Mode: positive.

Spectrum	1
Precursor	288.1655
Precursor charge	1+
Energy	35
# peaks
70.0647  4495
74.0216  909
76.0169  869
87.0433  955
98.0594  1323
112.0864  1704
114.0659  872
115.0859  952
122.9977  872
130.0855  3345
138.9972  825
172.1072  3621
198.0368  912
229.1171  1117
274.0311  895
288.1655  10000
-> Ion C11H22N5O4+, likely [M+H]+ of C11H21N5O4; structure open. Likely class: Carboxylic acids and derivatives. (p = 0.92). Eluted at 6.9 min.
Peak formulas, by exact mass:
  m/z 70.0647 C4H8N+
  m/z 87.0433 C4H7O2+
  m/z 98.0594 C5H8NO+ loss of C6H14N4O3
  m/z 112.0864 C5H10N3+ loss of C6H12N2O4
  m/z 114.0659 C4H8N3O+ loss of C7H14N2O3
  m/z 115.0859 C5H11N2O+ loss of C6H11N3O3
  m/z 130.0855 C6H12NO2+ loss of C5H10N4O2
  m/z 172.1072 C7H14N3O2+ loss of C4H8N2O2
  m/z 229.1171 C10H17N2O4+ loss of CH5N3
  m/z 288.1655 precursor

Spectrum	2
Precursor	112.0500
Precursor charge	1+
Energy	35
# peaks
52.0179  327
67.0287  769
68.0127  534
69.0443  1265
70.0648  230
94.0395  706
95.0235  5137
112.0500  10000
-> C4H5N3O, seen as [M+H]+. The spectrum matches Cytosine, Nc1ccnc(=O)[nH]1 (MSI level 2). Eluted at 7.0 min.
Peak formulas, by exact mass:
  m/z 52.0179 C3H2N+ loss of CH4N2O
  m/z 67.0287 C3H3N2+ loss of CH3NO
  m/z 68.0127 C3H2NO+ loss of CH4N2
  m/z 69.0443 C3H5N2+ loss of HNCO
  m/z 94.0395 C4H4N3+ loss of H2O
  m/z 95.0235 C4H3N2O+ loss of NH3
  m/z 112.0500 precursor

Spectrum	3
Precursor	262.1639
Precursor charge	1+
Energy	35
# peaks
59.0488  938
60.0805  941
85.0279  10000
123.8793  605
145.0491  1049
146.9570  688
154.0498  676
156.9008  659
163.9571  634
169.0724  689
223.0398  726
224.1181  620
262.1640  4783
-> Lipid: CAR 5:0;O (C12H23NO5, [M+H]+). Only the carbons, unsaturation and extra oxygens of the chain are known. Eluted at 7.0 min.
Peak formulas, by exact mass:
  m/z 59.0488 C3H7O+
  m/z 60.0805 C3H10N+
  m/z 85.0279 C4H5O2+ loss of C8H19NO3
  m/z 145.0491 C6H9O4+ loss of C6H15NO
  m/z 262.1640 precursor

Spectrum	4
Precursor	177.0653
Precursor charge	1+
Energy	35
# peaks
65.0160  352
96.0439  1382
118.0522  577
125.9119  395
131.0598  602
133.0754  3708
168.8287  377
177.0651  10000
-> Ion C9H9N2O2+, likely [M+H]+ of C9H8N2O2; structure open. (p = 0.92). Eluted at 7.0 min.
Peak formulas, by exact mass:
  m/z 96.0439 C5H6NO+ loss of C4H3NO
  m/z 118.0522 C7H6N2+•
  m/z 131.0598 C8H7N2+ loss of CH2O2
  m/z 133.0754 C8H9N2+ loss of CO2
  m/z 177.0651 precursor

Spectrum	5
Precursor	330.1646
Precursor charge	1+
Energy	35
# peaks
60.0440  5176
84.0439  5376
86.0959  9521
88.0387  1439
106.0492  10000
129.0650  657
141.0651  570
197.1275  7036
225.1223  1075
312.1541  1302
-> Composition C14H24N3O6+; not identified further. (p = 1.00). Eluted at 7.0 min.
Chance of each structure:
  Glu-Leu-Ser, CC(C)CC(NC(=O)C(N)CCC(=O)O)C(=O)NC(CO)C(=O)O as [M+H-H2O]+: 12%
  CC(C)CC(NC(=O)C1CCC(=O)N1)C(=O)NC(CO)C(=O)O as [M+H]+ (in silico): 7%
  Glu-Ile-Ser, CCC(C)C(NC(=O)C(N)CCC(=O)O)C(=O)NC(CO)C(=O)O as [M+H-H2O]+: 4%
  none of these: 77%
Peak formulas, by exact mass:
  m/z 60.0440 C2H6NO+
  m/z 84.0439 C4H6NO+
  m/z 86.0959 C5H12N+
  m/z 88.0387 C3H6NO2+
  m/z 106.0492 C3H8NO3+
  m/z 129.0650 C5H9N2O2+
  m/z 141.0651 C6H9N2O2+ loss of C8H15NO4
  m/z 197.1275 C10H17N2O2+ loss of C4H7NO4
  m/z 225.1223 C11H17N2O3+ loss of C3H7NO3
  m/z 312.1541 C14H22N3O5+ loss of H2O

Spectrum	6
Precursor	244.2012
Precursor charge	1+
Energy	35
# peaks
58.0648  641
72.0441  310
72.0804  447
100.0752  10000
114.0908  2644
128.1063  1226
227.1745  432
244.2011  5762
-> Ion C12H26N3O2+, likely [M+H]+ of C12H25N3O2; structure open. Likely class: Carboxylic acids and derivatives. (p = 0.94). Eluted at 7.1 min.
Chance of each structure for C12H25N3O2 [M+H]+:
  CCC(=O)NCCCCNCCCNC(C)=O (in silico): 11%
  CCC(=O)NCCCNCCCCNC(C)=O (in silico): 5%
  none of these: 84%
Peak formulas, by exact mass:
  m/z 58.0648 C3H8N+ loss of C9H18N2O2
  m/z 72.0804 C4H10N+ loss of C8H16N2O2
  m/z 100.0752 C5H10NO+ loss of C7H16N2O
  m/z 114.0908 C6H12NO+ loss of C6H14N2O
  m/z 128.1063 C7H14NO+ loss of C5H12N2O
  m/z 227.1745 C12H23N2O2+ loss of NH3
  m/z 244.2011 precursor

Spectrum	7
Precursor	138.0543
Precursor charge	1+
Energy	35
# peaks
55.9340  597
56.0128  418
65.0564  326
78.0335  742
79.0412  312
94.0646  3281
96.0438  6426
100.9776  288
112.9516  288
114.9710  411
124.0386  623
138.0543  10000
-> Composition C7H8NO2+; not identified further. Likely class: Pyridines and derivatives. (p = 1.00). Eluted at 7.1 min.
Peak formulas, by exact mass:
  m/z 56.0128 C2H2NO+ loss of C5H6O
  m/z 78.0335 C5H4N+ loss of C2H4O2
  m/z 94.0646 C6H8N+ loss of CO2
  m/z 96.0438 C5H6NO+ loss of C2H2O
  m/z 124.0386 C6H6NO2+ loss of CH2
  m/z 138.0543 precursor

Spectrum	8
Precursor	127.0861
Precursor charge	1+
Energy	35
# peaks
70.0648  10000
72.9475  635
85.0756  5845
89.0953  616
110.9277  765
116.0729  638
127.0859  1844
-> Composition C6H11N2O+; not identified further. (p = 0.97). Eluted at 7.1 min.
Chance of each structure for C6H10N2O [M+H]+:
  4-Morpholineacetonitrile, N#CCN1CCOCC1: 20%
  2,6-Dimethyl-2,3,4,5-tetrahydropyridazin-3-one, CC1=NN(C)C(=O)CC1: 8%
  none of these: 72%
Peak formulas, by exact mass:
  m/z 70.0648 C4H8N+ loss of C2H3NO
  m/z 85.0756 C4H9N2+ loss of C2H2O
  m/z 127.0859 precursor

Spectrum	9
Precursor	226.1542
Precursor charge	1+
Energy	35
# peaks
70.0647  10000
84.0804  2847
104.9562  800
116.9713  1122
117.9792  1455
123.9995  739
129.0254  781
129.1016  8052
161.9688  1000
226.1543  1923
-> Composition C11H20N3O2+; not identified further. Likely class: Carboxylic acids and derivatives. (p = 1.00). Eluted at 7.1 min.
Chance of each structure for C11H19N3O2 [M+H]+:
  N-(2-oxoazepan-3-yl)pyrrolidine-2-carboxamide, O=C(NC1CCCCNC1=O)C1CCCN1: 15%
  none of these: 85%
Peak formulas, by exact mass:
  m/z 70.0647 C4H8N+ loss of C7H12N2O2
  m/z 84.0804 C5H10N+ loss of C6H10N2O2
  m/z 129.1016 C6H13N2O+ loss of C5H7NO
  m/z 226.1543 precursor

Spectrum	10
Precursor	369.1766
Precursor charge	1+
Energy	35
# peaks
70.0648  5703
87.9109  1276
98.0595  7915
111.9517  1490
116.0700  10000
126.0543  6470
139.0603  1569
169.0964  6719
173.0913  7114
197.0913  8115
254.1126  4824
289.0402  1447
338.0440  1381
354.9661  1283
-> Ion C16H25N4O6+, likely [M+H]+ of C16H24N4O6; structure open. (p = 0.95). Eluted at 7.2 min.
Chance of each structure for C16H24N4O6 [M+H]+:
  CC(NC(=O)C1CCCN1C=O)C(=O)NCC(=O)N1CCCC1C(=O)O (in silico): 22%
  none of these: 78%
Peak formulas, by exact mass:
  m/z 70.0648 C4H8N+
  m/z 98.0595 C5H8NO+
  m/z 116.0700 C5H10NO2+
  m/z 126.0543 C6H8NO2+
  m/z 169.0964 C8H13N2O2+
  m/z 173.0913 C7H13N2O3+ loss of C9H12N2O3
  m/z 197.0913 C9H13N2O3+ loss of C7H12N2O3
  m/z 254.1126 C11H16N3O4+ loss of C5H9NO2

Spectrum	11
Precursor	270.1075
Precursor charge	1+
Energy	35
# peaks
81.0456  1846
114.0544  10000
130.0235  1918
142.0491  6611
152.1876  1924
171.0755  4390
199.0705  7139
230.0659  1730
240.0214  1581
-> Composition C11H16N3O5+; not identified further. (p = 0.98). Eluted at 7.3 min.
Peak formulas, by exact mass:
  m/z 114.0544 C5H8NO2+ loss of C6H8N2O3
  m/z 130.0235 C3H4N3O3+ loss of C8H12O2
  m/z 142.0491 C6H8NO3+ loss of C5H8N2O2
  m/z 171.0755 C7H11N2O3+ loss of C4H5NO2
  m/z 199.0705 C8H11N2O4+ loss of C3H5NO

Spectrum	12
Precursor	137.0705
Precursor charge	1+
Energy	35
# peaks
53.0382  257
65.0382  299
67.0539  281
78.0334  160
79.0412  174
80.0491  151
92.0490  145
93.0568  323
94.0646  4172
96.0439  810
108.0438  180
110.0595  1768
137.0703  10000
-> Level 2: 1-Methylnicotinamide | C7H9N2O | [M]+ | C[n+]1cccc(C(N)=O)c1. (Organoheterocyclic compounds > Pyridines and derivatives). Eluted at 7.3 min.
Peak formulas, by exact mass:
  m/z 53.0382 C4H5+ loss of C3H4N2O
  m/z 65.0382 C5H5+ loss of C2H4N2O
  m/z 67.0539 C5H7+ loss of C2H2N2O
  m/z 78.0334 C5H4N+ loss of C2H5NO
  m/z 80.0491 C5H6N+ loss of C2H3NO
  m/z 92.0490 C6H6N+ loss of CH3NO
  m/z 94.0646 C6H8N+ loss of HNCO
  m/z 96.0439 C5H6NO+ loss of C2H3N
  m/z 108.0438 C6H6NO+ loss of CH3N
  m/z 110.0595 C6H8NO+ loss of HCN
  m/z 137.0703 precursor

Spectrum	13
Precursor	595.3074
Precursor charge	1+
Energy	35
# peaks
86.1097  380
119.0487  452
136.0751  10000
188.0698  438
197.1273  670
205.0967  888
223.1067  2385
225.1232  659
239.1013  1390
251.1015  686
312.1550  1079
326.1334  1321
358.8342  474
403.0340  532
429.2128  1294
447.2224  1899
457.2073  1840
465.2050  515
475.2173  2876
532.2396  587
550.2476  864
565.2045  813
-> Ion C27H43N6O9+, likely [M+NH4]+ of C27H39N5O9; structure open. Likely class: Polypeptides. (p = 0.97). Eluted at 7.3 min.
Peak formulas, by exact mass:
  m/z 119.0487 C8H7O+
  m/z 136.0751 C8H10NO+
  m/z 188.0698 C11H10NO2+
  m/z 197.1273 C10H17N2O2+
  m/z 205.0967 C11H13N2O2+
  m/z 223.1067 C11H15N2O3+
  m/z 225.1232 C11H17N2O3+
  m/z 239.1013 C11H15N2O4+
  m/z 251.1015 C12H15N2O4+
  m/z 312.1550 C16H24O6+•
  m/z 326.1334 C14H20N3O6+
  m/z 447.2224 C22H31N4O6+ loss of C5H12N2O3
  m/z 475.2173 C23H31N4O7+ loss of C4H12N2O2
  m/z 550.2476 C25H36N5O9+ loss of C2H7N

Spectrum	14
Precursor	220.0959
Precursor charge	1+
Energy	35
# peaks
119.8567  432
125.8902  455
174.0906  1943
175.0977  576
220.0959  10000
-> Composition C12H14NO3+; not identified further. (p = 1.00). Eluted at 7.3 min.
Peak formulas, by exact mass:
  m/z 174.0906 C11H12NO+ loss of CH2O2
  m/z 175.0977 C11H13NO+•
  m/z 220.0959 precursor

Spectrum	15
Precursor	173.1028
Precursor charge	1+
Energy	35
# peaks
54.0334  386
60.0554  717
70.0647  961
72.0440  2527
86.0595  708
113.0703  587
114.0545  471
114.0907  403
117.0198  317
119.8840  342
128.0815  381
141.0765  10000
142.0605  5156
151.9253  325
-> Composition C6H13N4O2+; not identified further. (p = 0.99). Eluted at 7.4 min.
Peak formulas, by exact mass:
  m/z 70.0647 C4H8N+ loss of C2H5N3O2
  m/z 72.0440 C3H6NO+ loss of C3H7N3O
  m/z 86.0595 C4H8NO+ loss of C2H5N3O
  m/z 113.0703 C5H9N2O+ loss of CH4N2O
  m/z 114.0545 C5H8NO2+ loss of CH5N3
  m/z 141.0765 C5H9N4O+ loss of CH4O
  m/z 142.0605 C5H8N3O2+ loss of CH5N

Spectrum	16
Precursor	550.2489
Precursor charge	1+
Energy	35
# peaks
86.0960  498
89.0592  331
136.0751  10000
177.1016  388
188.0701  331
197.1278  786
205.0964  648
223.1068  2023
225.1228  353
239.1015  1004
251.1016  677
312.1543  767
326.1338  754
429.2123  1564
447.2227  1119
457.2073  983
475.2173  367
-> Ion C25H36N5O9+, likely [M+H]+ of C25H35N5O9; structure open. Likely class: Polypeptides. (p = 0.98). Eluted at 7.4 min.
Chance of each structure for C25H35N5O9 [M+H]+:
  CC(C)CC(NC(=O)C1CCC(=O)N1)C(=O)NC(CO)C(=O)NC(Cc1ccc(O)cc1)C(=O)NCC(=O)O (in silico): 12%
  CCC(C)C(NC(=O)C1CCC(=O)N1)C(=O)NC(CO)C(=O)NC(Cc1ccc(O)cc1)C(=O)NCC(=O)O (in silico): 4%
  none of these: 84%
Peak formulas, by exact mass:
  m/z 86.0960 C5H12N+
  m/z 136.0751 C8H10NO+
  m/z 197.1278 C10H17N2O2+
  m/z 205.0964 C11H13N2O2+
  m/z 223.1068 C11H15N2O3+
  m/z 239.1015 C11H15N2O4+
  m/z 251.1016 C12H15N2O4+
  m/z 312.1543 C14H22N3O5+
  m/z 326.1338 C14H20N3O6+
  m/z 457.2073 C23H29N4O6+ loss of C2H7NO3

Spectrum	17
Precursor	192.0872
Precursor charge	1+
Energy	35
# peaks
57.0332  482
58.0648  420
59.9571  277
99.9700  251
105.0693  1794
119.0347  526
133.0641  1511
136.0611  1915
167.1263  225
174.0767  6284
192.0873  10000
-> Ion C8H10N5O+, likely [M+H]+ of C8H9N5O; structure open. Likely class: Imidazopyrimidines. (p = 0.71). Eluted at 7.4 min.
Chance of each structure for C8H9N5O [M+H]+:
  3-(6-aminopurin-9-yl)prop-2-en-1-ol, Nc1ncnc2c1ncn2C=CCO: 8%
  7,8,9,10-tetrahydropyrimido[2,1-f]purin-9-ol, OC1CCn2cnc3ncnc-3c2N1: 8%
  none of these: 84%
Peak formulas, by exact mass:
  m/z 57.0332 C3H5O+ loss of C5H5N5
  m/z 119.0347 C5H3N4+ loss of C3H7NO
  m/z 136.0611 C5H6N5+ loss of C3H4O
  m/z 174.0767 C8H8N5+ loss of H2O
  m/z 192.0873 precursor

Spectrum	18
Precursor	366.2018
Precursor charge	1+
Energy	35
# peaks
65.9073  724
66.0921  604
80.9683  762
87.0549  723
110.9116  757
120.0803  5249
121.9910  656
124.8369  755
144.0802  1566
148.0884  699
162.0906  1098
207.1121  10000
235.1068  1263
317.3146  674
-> Ion C18H28N3O5+, likely [M+H]+ of C18H27N3O5; structure open. (p = 0.93). Eluted at 7.4 min.
Chance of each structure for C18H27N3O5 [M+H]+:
  Ser-Phe-Ile, CCC(C)C(NC(=O)C(Cc1ccccc1)NC(=O)C(N)CO)C(=O)O: 10%
  Ser-Phe-Leu, CC(C)CC(NC(=O)C(Cc1ccccc1)NC(=O)C(N)CO)C(=O)O: 9%
  none of these: 81%
Peak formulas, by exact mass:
  m/z 87.0549 C3H7N2O+
  m/z 120.0803 C8H10N+
  m/z 144.0802 C10H10N+
  m/z 162.0906 C10H12NO+
  m/z 207.1121 C11H15N2O2+ loss of C7H13NO3
  m/z 235.1068 C12H15N2O3+ loss of C6H13NO2

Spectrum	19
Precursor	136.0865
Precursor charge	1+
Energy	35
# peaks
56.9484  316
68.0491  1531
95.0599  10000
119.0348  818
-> Composition C7H10N3+; not identified further. (p = 1.00). Eluted at 7.4 min.
Peak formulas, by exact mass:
  m/z 68.0491 C4H6N+ loss of C3H4N2
  m/z 95.0599 C5H7N2+ loss of C2H3N

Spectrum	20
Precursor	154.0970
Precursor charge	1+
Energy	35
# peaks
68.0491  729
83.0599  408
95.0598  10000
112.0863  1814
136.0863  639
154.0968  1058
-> [M+H]+, C7H11N3O, CC(O)=NCCc1cnc[nH]1, N-Acetylhistamine [level 2]. Eluted at 7.4 min.
Peak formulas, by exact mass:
  m/z 68.0491 C4H6N+ loss of C3H6N2O
  m/z 83.0599 C4H7N2+ from *Cc1cnc[nH]1
  m/z 95.0598 C5H7N2+ from *CCc1cnc[nH]1
  m/z 112.0863 C5H10N3+ loss of C2H2O
  m/z 136.0863 C7H10N3+ loss of H2O
  m/z 154.0968 precursor

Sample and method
Sample origin: Homo sapiens
Mass spectrometer: Obitrap ID-X Tribrid
Material: tibial bone
Decomposition stage: Fresh
Clinical group: deceased body donor
Time: 2-10 days (fresh, pre-placement)
Method: HILIC, positive ESI, metabolomics
Data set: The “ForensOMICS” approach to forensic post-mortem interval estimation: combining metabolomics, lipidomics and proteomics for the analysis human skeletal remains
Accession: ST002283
